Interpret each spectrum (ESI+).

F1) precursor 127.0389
127.0391 100 C6H7O3+ precursor
99.0441 13 C5H7O2+ (loss of CO)
81.0335 9 C5H5O+ (loss of CH2O2)
109.0284 7 C6H5O2+ (loss of H2O)
99.0550 7
71.0492 6 C4H7O+ (loss of C2O2)
83.0491 5 C5H7O+ (loss of CO2)
53.0389 4 C4H5+ (loss of C2H2O3)
55.0182 3 C3H3O+ (loss of C3H4O2)
55.0546 3 C4H7+ (loss of C2O3)
85.0284 2 C4H5O2+ (loss of C2H2O)
69.0336 2 C4H5O+ (loss of C2H2O2)
56.0499 2
110.0239 2
84.0445 2
82.0287 1
57.0338 1 C3H5O+ (loss of C3H2O2)
109.0762 1
84.0808 1
83.0127 1 C4H3O2+ (loss of C2H4O)
109.0398 1
61.0286 1 C2H5O2+ (loss of C4H2O)
81.0701 1
84.9921 1 C3HO3+ (loss of C3H6)
116.9658 1
98.0477 1
98.0353 1
109.0653 1
Ion formula C6H7O3+; adduct and structure open. (p = 1.00). tR 2.7 min.

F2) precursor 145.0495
99.0440 100 C5H7O2+ (loss of CH2O2)
145.0496 31 C6H9O4+ precursor
127.0390 31 C6H7O3+ (loss of H2O)
71.0492 7 C4H7O+ (loss of C2H2O3)
85.0284 4 C4H5O2+ (loss of C2H4O2)
83.0127 4
81.0335 4
86.0963 3
53.0390 3
128.1070 3
57.0338 2
99.0995 1
101.0235 1
109.0283 1
Ion formula C6H9O4+; adduct and structure open. May be an in-source fragment. (p = 1.00). tR 2.8 min.

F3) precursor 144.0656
144.0656 100 C6H10NO3+ precursor
85.0284 67 C4H5O2+ (loss of C2H5NO)
98.0964 57
60.0446 19 C2H6NO+ (loss of C4H4O2)
126.0549 15 C6H8NO2+ (loss of H2O)
98.0601 8 C5H8NO+ (loss of CH2O2)
115.0502 5
102.0548 4 C4H8NO2+ (loss of C2H2O)
57.0337 3 C3H5O+ (loss of C3H5NO2)
84.0810 3
126.0914 3
84.0445 3
70.0652 2
100.1122 2
126.0296 2
116.9719 1
84.9594 1
58.0654 1
56.0498 1
116.0706 1
Ion formula C6H10NO3+; adduct and structure open. (p = 1.00). tR 2.8 min.

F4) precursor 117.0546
69.0336 100 C4H5O+ (loss of CH4O2)
98.9842 74
71.0492 62 C4H7O+ (loss of CH2O2)
99.0441 45 C5H7O2+ (loss of H2O)
57.0337 41 C3H5O+ (loss of C2H4O2)
73.0284 36 C3H5O2+ (loss of C2H4O)
117.0551 32 C5H9O3+ precursor
57.9352 29
53.0389 18 C4H5+ (loss of CH2O2 + H2O)
72.0445 15
71.0686 14
80.9452 13
59.0495 12 C3H7O+ (loss of C2H2O2)
71.0128 10 C3H3O2+ (loss of C2H6O)
56.9651 9
72.9369 8
81.0336 7 C5H5O+ (loss of 2 H2O)
75.0443 6 C3H7O2+ (loss of C2H2O)
99.0073 6
57.0699 5
55.9674 5
Ion formula C5H9O3+; adduct and structure open. (p = 1.00). tR 2.8 min.

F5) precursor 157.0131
139.0025 100
111.0076 74 C5H3O3+ (loss of CH2O2)
68.9973 31 C3HO2+ (loss of C3H4O3)
129.0770 22
72.0556 20
157.0130 19 C6H5O5+ precursor
102.0663 9
Ion formula C6H5O5+; adduct and structure open. May be an in-source fragment. (p = 1.00). tR 2.9 min.

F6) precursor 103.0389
103.0390 100 C4H7O3+ precursor
85.0284 47 C4H5O2+ (loss of H2O)
57.0338 25 C3H5O+ (loss of CH2O2)
60.0447 11
61.0286 7 C2H5O2+ (loss of C2H2O)
75.0440 5 C3H7O2+ (loss of CO)
84.9598 4
88.0711 1
71.0492 1
53.0026 1
Ion formula C4H7O3+; adduct and structure open. May be an in-source fragment. (p = 1.00). tR 2.9 min.

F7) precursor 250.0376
186.0220 100 C7H8NO3S+ (loss of CH2O2 + H2O)
204.0324 48 C7H10NO4S+ (loss of CH2O2)
250.0377 22 C8H12NO6S+ precursor
158.0271 8 C6H8NO2S+ (loss of C2H4O4)
232.0268 6 C8H10NO5S+ (loss of H2O)
140.0164 5 C6H6NOS+ (loss of C2H6O5)
128.0344 4 C5H6NO3+ (loss of C3H6O3S)
146.0444 3 C5H8NO4+ (loss of C3H4O2S)
100.0392 3 C4H6NO2+ (loss of C4H6O4S)
112.0215 3 C5H6NS+ (loss of C3H6O6)
122.0270 2 C3H8NO2S+ (loss of C5H4O4)
111.0443 2
58.9952 2 C2H3S+ (loss of C6H9NO6)
214.0151 1
129.0173 1 C5H5O4+ (loss of C3H7NO2S)
105.0004 1 C3H5O2S+ (loss of C5H7NO4)
229.1268 1
92.0836 1
92.0784 1
86.9898 1 C3H3OS+ (loss of C5H9NO5)
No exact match. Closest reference: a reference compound, O=C(O)CCC(NC(CS)C(=O)O)C(=O)O ([M+H]+ 252.0536), shifted by -2.0157 (-H2). Ion C8H12NO6S+, neutral C8H11NO6S. Likely change: two fewer hydrogens (one more ring or double bond). The formula is firmer than the structure. tR 2.9 min.

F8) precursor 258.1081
126.0662 100 C5H8N3O+ (loss of C5H8O4)
128.0706 13
212.0911 7
84.0443 7 C4H6NO+ (loss of C6H10N2O4)
241.0816 3
82.0653 3
85.0284 3
130.0498 2
223.0713 2
129.0656 1
230.1027 1
Likely formula C10H15N3O5 ([M+H]+, ion C10H16N3O5+). (p = 0.98). tR 3.0 min.
Candidates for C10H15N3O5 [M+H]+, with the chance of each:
  25% 5-Methylcytidine, Cc1cn(C2OC(CO)C(O)C2O)c(=O)nc1N
  5% N4-methylcytidine, CNc1ccn(C2OC(CO)C(O)C2O)c(=O)n1
  70% something else

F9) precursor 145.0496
99.0441 100 C5H7O2+ (loss of CH2O2)
145.0498 41 C6H9O4+ precursor
127.0390 33 C6H7O3+ (loss of H2O)
71.0492 28 C4H7O+ (loss of C2H2O3)
83.0127 22 C4H3O2+ (loss of C2H6O2)
127.0585 15
85.0285 12 C4H5O2+ (loss of C2H4O2)
101.0232 11 C4H5O3+ (loss of C2H4O)
116.9659 10
81.0335 9 C5H5O+ (loss of CH2O2 + H2O)
69.0337 7 C4H5O+ (loss of C2H4O3)
86.0317 7
122.0194 6
57.0338 6 C3H5O+ (loss of C3H4O3)
53.0390 6 C4H5+ (loss of C2H4O4)
121.9662 6
71.0128 5 C3H3O2+ (loss of C3H6O2)
56.9651 4
97.0287 4
55.0182 4
115.0393 4
109.0285 3
73.0284 2
84.9596 2
99.0996 2
91.0574 2
98.0601 2
72.0443 2
Ion formula C6H9O4+; adduct and structure open. (p = 1.00). tR 3.0 min.

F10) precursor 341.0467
220.0273 100 C7H10NO5S+ (loss of C3H7NO2S)
222.0425 23 C7H12NO5S+ (loss of C3H5NO2S)
341.0478 23 C10H17N2O7S2+ precursor
241.0309 23 C6H13N2O4S2+ (loss of C4H4O3)
177.9991 16
151.9835 16
153.9988 14
122.0269 12 C3H8NO2S+
202.0166 8 C7H8NO4S+ (loss of C3H9NO3S)
170.0450 7 C7H8NO4+ (loss of C3H9NO3S2)
195.0263 7 C5H11N2O2S2+ (loss of C5H6O5)
156.0111 6 C6H6NO2S+ (loss of C4H11NO5S)
120.9951 4 C3H5O3S+
295.0422 4 C9H15N2O5S2+ (loss of CH2O2)
204.0336 4
188.0548 3
88.0392 3
120.0114 3
313.0506 3
139.8921 2
52.9491 2
55.0416 2
Likely formula C10H16N2O7S2 ([M+H]+, ion C10H17N2O7S2+). Likely class: Carboxylic acids and derivatives. (p = 1.00). tR 3.0 min.
Candidates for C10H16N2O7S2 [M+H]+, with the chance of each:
  20% NC(CSSCC(NC(=O)CCC(=O)O)C(=O)O)C(=O)O (in silico)
  80% something else

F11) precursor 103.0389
103.0390 100 C4H7O3+ precursor
85.0284 54 C4H5O2+ (loss of H2O)
57.0338 31 C3H5O+ (loss of CH2O2)
84.9597 17
60.0447 12
56.9651 7
61.0286 7 C2H5O2+ (loss of C2H2O)
75.0441 7 C3H7O2+ (loss of CO)
57.0701 2
90.9476 2
72.9374 1
69.0569 1
68.0487 1
Ion formula C4H7O3+; adduct and structure open. May be an in-source fragment. (p = 1.00). tR 3.0 min.

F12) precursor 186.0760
186.0761 100 C8H12NO4+ precursor
114.0550 27 C5H8NO2+ (loss of C3H4O2)
142.0498 17 C6H8NO3+ (loss of C2H4O)
138.0550 17 C7H8NO2+ (loss of CH4O2)
126.0551 16 C6H8NO2+ (loss of C2H4O2)
130.0500 13 C5H8NO3+ (loss of C3H4O)
84.0443 13 C4H6NO+ (loss of C4H6O3)
85.0283 13 C4H5O2+ (loss of C4H7NO2)
140.0710 11 C7H10NO2+ (loss of CH2O2)
168.0653 11 C8H10NO3+ (loss of H2O)
144.0659 9 C6H10NO3+ (loss of C2H2O)
128.0707 6
96.0444 2 C5H6NO+ (loss of C3H6O3)
98.0600 2 C5H8NO+ (loss of C3H4O3)
145.0497 2 C6H9O4+ (loss of C2H3N)
140.1072 2
156.0645 2 C7H10NO3+ (loss of CH2O)
140.0164 1
168.1008 1
112.0216 1
57.0338 1
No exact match. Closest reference: N-acetylglucosamine, CC(=O)NC1C(O)OC(CO)C(O)C1O ([M+H-H2O]+ 204.0866), shifted by -18.0106 (-H2O). Ion formula C8H12NO4+. The scaffold is a hypothesis. tR 3.0 min.

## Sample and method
Organism: Homo sapiens
Material: urine
Method: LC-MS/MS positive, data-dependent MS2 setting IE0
Treatment: nonsmokers
Title: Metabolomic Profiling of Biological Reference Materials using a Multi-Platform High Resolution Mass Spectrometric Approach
